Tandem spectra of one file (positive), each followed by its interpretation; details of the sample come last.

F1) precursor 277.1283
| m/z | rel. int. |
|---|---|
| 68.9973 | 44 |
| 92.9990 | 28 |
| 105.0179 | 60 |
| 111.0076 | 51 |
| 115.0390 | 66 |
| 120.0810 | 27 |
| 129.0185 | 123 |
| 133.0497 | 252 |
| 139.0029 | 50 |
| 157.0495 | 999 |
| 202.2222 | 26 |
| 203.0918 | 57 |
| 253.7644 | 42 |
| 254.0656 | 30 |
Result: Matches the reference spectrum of Triethyl citrate. Formula C12H20O7, ion [M+H]+, structure CCOC(=O)CC(O)(CC(=O)OCC)C(=O)OCC. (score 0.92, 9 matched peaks). Retention time: 547 s.
Fragment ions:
  68.9973 C3HO2+
  105.0179 C3H5O4+ (loss of C9H16O3)
  111.0076 C5H3O3+ (loss of C7H18O4)
  115.0390 C5H7O3+ (loss of C7H14O4)
  129.0185 C5H5O4+ (loss of C7H16O3)
  133.0497 C5H9O4+ (loss of C7H12O3)
  157.0495 C7H9O4+ (loss of C5H12O3)
  203.0918 C9H15O5+ (loss of C3H6O2)

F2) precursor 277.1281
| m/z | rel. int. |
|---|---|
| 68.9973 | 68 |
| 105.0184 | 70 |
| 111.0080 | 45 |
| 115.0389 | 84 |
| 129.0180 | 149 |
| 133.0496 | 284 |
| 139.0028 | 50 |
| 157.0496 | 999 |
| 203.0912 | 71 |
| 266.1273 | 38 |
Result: C12H20O7, seen as [M+H]+. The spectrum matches Triethyl citrate, CCOC(=O)CC(O)(CC(=O)OCC)C(=O)OCC (MSI level 2). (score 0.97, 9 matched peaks). Retention time: 551 s.
Fragment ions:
  68.9973 C3HO2+
  105.0184 C3H5O4+ (loss of C9H16O3)
  111.0080 C5H3O3+ (loss of C7H18O4)
  115.0389 C5H7O3+ (loss of C7H14O4)
  129.0180 C5H5O4+ (loss of C7H16O3)
  133.0496 C5H9O4+ (loss of C7H12O3)
  157.0496 C7H9O4+ (loss of C5H12O3)
  203.0912 C9H15O5+ (loss of C3H6O2)

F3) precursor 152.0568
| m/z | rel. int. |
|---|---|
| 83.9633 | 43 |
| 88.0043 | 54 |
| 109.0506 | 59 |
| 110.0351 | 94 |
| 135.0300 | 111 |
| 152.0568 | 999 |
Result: Composition C5H6N5O+; not identified further. Estimated probability 1.00. Retention time: 548 s.
Fragment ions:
  109.0506 C4H5N4+ (loss of HNCO)
  110.0351 C4H4N3O+ (loss of CH2N2)
  135.0300 C5H3N4O+ (loss of NH3)
  152.0568 C5H6N5O+ precursor

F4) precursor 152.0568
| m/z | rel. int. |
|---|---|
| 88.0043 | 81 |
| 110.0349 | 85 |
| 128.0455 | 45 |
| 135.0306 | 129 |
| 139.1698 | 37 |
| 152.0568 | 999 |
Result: Composition C5H6N5O+; not identified further. Estimated probability 1.00. Retention time: 552 s.
Fragment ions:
  110.0349 C4H4N3O+ (loss of CH2N2)
  135.0306 C5H3N4O+ (loss of NH3)
  152.0568 C5H6N5O+ precursor

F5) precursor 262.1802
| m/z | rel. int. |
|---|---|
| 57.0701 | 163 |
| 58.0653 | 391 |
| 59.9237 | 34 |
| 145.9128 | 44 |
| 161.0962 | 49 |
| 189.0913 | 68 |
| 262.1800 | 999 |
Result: Composition C16H24NO2+; not identified further. Estimated probability 1.00. Retention time: 544 s.
Fragment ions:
  57.0701 C4H9+
  58.0653 C3H8N+
  161.0962 C11H13O+ (loss of C5H11NO)
  189.0913 C12H13O2+ (loss of C4H11N)
  262.1800 C16H24NO2+ precursor

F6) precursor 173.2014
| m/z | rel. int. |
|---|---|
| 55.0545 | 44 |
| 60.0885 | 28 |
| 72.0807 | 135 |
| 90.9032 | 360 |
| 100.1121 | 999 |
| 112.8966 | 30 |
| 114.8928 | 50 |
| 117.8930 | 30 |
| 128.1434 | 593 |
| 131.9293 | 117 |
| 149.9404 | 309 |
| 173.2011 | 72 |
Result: C10H25N2+; most likely C10H24N2 as [M+H]+. No structure assigned. Class: Organonitrogen compounds. Estimated probability 0.99. Retention time: 548 s.
Fragment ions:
  55.0545 C4H7+ (loss of C6H18N2)
  72.0807 C4H10N+ (loss of C6H15N)
  100.1121 C6H14N+ (loss of C4H11N)
  128.1434 C8H18N+ (loss of C2H7N)
  173.2011 C10H25N2+ precursor

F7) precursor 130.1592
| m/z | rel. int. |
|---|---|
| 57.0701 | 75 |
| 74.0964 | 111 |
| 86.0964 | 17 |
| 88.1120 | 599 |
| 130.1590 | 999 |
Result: Composition C8H20N+; not identified further. Possibly formed in the source. Estimated probability 1.00. Retention time: 550 s.
Fragment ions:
  57.0701 C4H9+ (loss of C4H11N)
  74.0964 C4H12N+ (loss of C4H8)
  88.1120 C5H14N+ (loss of C3H6)
  130.1590 C8H20N+ precursor

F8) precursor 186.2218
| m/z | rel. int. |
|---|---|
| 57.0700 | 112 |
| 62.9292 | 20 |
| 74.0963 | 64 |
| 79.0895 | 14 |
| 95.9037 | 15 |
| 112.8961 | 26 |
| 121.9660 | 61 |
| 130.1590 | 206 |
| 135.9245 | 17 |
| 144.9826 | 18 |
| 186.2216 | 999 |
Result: Composition C12H28N+; not identified further. Estimated probability 1.00. Retention time: 550 s.
Fragment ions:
  57.0700 C4H9+ (loss of C8H19N)
  74.0963 C4H12N+ (loss of C8H16)
  130.1590 C8H20N+ (loss of C4H8)
  186.2216 C12H28N+ precursor

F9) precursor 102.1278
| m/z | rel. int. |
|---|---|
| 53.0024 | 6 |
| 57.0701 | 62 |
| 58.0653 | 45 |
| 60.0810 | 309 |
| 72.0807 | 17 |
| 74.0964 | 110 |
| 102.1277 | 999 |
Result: Composition C6H16N+; not identified further. Class: Organonitrogen compounds. Estimated probability 1.00. Retention time: 545 s.
Fragment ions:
  57.0701 C4H9+ (loss of C2H7N)
  58.0653 C3H8N+ (loss of C3H8)
  60.0810 C3H10N+ (loss of C3H6)
  72.0807 C4H10N+ (loss of C2H6)
  74.0964 C4H12N+ (loss of C2H4)
  102.1277 C6H16N+ precursor

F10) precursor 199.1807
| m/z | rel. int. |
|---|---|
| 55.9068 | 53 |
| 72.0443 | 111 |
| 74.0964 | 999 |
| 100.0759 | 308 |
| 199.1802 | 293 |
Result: C11H23N2O+; most likely C11H22N2O as [M+H]+. No structure assigned. Estimated probability 0.95. Retention time: 548 s.
Structure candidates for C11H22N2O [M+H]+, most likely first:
  0.20 3-cyclohexyl-1,1-diethylurea, CCN(CC)C(=O)NC1CCCCC1
  0.80 other
Fragment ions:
  72.0443 C3H6NO+ (loss of C8H17N)
  74.0964 C4H12N+ (loss of C7H11NO)
  100.0759 C5H10NO+ (loss of C6H13N)
  199.1802 C11H23N2O+ precursor

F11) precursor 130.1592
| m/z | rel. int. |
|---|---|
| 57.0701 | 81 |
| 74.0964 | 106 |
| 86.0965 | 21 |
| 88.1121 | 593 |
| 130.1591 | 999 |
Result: Composition C8H20N+; not identified further. Possibly formed in the source. Estimated probability 1.00. Retention time: 547 s.
Fragment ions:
  57.0701 C4H9+ (loss of C4H11N)
  74.0964 C4H12N+ (loss of C4H8)
  88.1121 C5H14N+ (loss of C3H6)
  130.1591 C8H20N+ precursor

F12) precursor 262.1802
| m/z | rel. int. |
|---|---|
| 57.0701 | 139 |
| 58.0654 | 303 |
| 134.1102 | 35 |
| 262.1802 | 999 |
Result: C16H24NO2+; most likely C16H23NO2 as [M+H]+. No structure assigned. Estimated probability 0.92. Retention time: 547 s.
Fragment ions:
  57.0701 C4H9+
  58.0654 C3H8N+
  262.1802 C16H24NO2+ precursor

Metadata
Source: Mus musculus
MS platform: Q Exactive
Run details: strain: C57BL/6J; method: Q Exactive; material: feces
Study: Hyperglycemic Gut Antibiotic Resilience
Keywords: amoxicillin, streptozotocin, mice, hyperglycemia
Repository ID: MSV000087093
